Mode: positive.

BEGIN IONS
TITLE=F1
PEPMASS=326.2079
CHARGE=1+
86.0971 173 C5H12N+
98.0606 58 C5H8NO+
116.0711 180 C5H10NO2+
183.1495 297 C10H19N2O+ (loss of C6H9NO3)
211.1444 360 C11H19N2O2+ (loss of C5H9NO2)
213.0864 100 C9H13N2O4+ (loss of C7H15N)
213.1237 999 C10H17N2O3+ (loss of C6H11NO)
326.2075 139 precursor
END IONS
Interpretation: Likely formula C16H27N3O4 ([M+H]+, ion C16H28N3O4+). Class: Polypeptides. Retention 111 s.
Structure candidates for C16H27N3O4 [M+H]+, most likely first: 0.47 Ile-Pro-Pro, CCC(C)C(N)C(=O)N1CCCC1C(=O)N1CCCC1C(=O)O; 0.32 Leu-Pro-Pro, CC(C)CC(N)C(=O)N1CCCC1C(=O)N1CCCC1C(=O)O; 0.21 not listed

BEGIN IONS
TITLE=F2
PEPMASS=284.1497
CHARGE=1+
105.0704 327 C8H9+ (loss of C6H13NO5)
134.0967 203 C9H12N+ (loss of C5H10O5)
200.1071 82
248.1283 138 C14H18NO3+ (loss of 2 H2O)
266.1389 999 C14H20NO4+ (loss of H2O)
267.1703 49
284.1493 142 precursor
END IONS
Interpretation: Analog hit: a known compound | OCC(O)C(O)C(O)C(CO)NCCc1ccccc1 | [M+H]+ | delta -2.0157 | -H2. 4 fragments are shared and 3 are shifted. Ion C14H22NO5+, neutral C14H21NO5. Reads as two fewer hydrogens (one more ring or double bond). The scaffold is a hypothesis. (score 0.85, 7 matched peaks). Retention 112 s.

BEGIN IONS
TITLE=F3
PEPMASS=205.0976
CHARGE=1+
118.0654 99 C8H8N+ (loss of C3H5NO2)
132.0809 45 C9H10N+ (loss of C2H3NO2)
144.0809 123 C10H10N+ (loss of CH3NO2)
146.0600 760 C9H8NO+ (loss of C2H5NO)
159.0917 83 C10H11N2+ (loss of CH2O2)
170.0600 44 C11H8NO+ (loss of H2O + NH3)
188.0706 999 C11H10NO2+ (loss of NH3)
END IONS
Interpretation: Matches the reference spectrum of Tryptophan. Formula C11H12N2O2, ion [M+H]+, structure NC(Cc1c[nH]c2ccccc12)C(=O)O. Ambiguous: O=C(O)CNCc1c[nH]c2ccccc12 fits too. (Indoles and derivatives). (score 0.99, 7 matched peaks). Retention 112 s.

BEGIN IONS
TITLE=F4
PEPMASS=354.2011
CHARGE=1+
110.0717 74 C5H8N3+
120.0812 93 C8H10N+
128.0322 172 C3H7NNaO3+
142.0477 270 C4H9NNaO3+
147.0589 76
164.0684 110 C7H11NNaO2+ (loss of C8H18N2O3)
207.1131 160
224.0893 55 C9H15NNaO4+ (loss of C6H14N2O)
253.1528 61 C11H22N2NaO3+ (loss of C4H7NO2)
292.2002 61 C14H27N3NaO2+ (loss of CH2O3)
303.1233 71
336.1523 63
336.1901 86 C15H27N3NaO4+ (loss of H2O)
354.2001 999 precursor
END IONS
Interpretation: Likely formula C15H29N3O5 ([M+Na]+, ion C15H29N3NaO5+). Class: Polypeptides. Another ion of the same compound would help confirm this. Retention 114 s.

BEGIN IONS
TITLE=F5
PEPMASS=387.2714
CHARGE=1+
86.0971 243 C5H12N+
112.0874 133 C5H10N3+
127.0870 228 C6H11N2O+
155.0817 277 C7H11N2O2+
157.1087 90 C6H13N4O+
183.1495 108 C10H19N2O+
225.1714 230 C11H21N4O+ (loss of C6H14N2O3)
236.1280 82
237.1318 198 C6H17N6O4+ (loss of C11H18)
271.1765 112 C12H23N4O3+ (loss of C5H12N2O)
288.2033 221 C12H26N5O3+ (loss of C5H9NO)
369.1741 124
370.2452 109 C17H32N5O4+ (loss of NH3)
387.2718 999 precursor
END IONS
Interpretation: Ion formula probably C17H35N6O4+. Retention 115 s.

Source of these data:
Species: Mus musculus
MS platform: Q Exactive
Preparation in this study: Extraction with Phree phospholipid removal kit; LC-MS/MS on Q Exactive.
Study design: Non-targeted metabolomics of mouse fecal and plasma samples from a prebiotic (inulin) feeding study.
Material: feces
Extract: Phree phospholipid removal kit
Treatment: inulin prebiotic
Project: Plasma and Fecal Samples
Tags: metabolomics, plasma
